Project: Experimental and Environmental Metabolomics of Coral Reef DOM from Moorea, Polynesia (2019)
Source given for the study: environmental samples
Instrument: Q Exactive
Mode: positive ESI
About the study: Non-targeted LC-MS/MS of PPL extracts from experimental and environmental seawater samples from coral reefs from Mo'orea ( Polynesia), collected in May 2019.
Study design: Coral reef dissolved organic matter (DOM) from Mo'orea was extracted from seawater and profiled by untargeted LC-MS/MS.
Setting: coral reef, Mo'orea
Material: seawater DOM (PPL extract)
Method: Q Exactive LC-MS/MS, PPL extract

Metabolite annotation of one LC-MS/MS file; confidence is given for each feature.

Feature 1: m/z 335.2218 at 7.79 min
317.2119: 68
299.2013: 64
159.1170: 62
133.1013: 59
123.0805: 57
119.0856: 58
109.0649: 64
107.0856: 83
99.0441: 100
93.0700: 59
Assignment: C20H31O4+; most likely C20H30O4 as [M+H]+. No structure assigned.

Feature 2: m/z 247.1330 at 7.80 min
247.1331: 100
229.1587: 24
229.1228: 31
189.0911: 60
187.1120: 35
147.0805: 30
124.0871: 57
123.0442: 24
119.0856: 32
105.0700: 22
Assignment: Composition C15H19O3+; not identified further.

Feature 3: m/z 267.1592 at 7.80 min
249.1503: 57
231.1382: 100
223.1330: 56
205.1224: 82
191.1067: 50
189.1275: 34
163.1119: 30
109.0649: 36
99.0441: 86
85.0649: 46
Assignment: Composition C15H23O4+; not identified further.

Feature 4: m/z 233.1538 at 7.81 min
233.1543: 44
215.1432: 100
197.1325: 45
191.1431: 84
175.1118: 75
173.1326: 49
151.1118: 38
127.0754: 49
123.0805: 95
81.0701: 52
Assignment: Composition C15H21O2+; not identified further.

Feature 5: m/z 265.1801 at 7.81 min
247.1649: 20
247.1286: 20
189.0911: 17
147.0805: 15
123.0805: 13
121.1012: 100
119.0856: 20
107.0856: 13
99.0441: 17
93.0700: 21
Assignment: Composition C16H25O3+; not identified further.

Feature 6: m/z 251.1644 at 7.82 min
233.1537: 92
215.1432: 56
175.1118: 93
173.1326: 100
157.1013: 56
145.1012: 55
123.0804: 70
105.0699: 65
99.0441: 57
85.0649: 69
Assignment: C15H23O3+; most likely C15H22O3 as [M+H]+. No structure assigned.

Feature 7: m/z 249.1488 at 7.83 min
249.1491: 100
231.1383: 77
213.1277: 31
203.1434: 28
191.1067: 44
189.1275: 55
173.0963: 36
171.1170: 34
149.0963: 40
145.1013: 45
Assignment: Composition C15H21O3+; not identified further.

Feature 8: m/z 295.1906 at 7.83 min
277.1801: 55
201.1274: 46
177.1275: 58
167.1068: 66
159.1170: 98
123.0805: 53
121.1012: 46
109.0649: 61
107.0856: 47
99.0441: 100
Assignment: Composition C17H27O4+; not identified further.

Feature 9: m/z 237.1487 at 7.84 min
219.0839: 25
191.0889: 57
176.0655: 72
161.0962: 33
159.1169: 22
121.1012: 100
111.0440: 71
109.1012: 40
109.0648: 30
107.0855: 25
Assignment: Composition C14H21O3+; not identified further.

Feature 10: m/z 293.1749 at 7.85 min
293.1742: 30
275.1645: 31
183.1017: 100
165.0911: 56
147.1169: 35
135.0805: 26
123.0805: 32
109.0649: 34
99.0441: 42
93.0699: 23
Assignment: Composition C17H25O4+; not identified further.

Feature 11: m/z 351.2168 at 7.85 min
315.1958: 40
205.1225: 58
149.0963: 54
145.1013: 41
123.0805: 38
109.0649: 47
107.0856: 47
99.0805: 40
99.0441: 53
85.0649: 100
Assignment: Composition C20H31O5+; not identified further.

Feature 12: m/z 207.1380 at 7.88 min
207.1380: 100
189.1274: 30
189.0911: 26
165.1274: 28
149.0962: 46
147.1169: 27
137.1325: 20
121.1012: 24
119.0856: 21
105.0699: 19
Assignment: Composition C13H19O2+; not identified further.
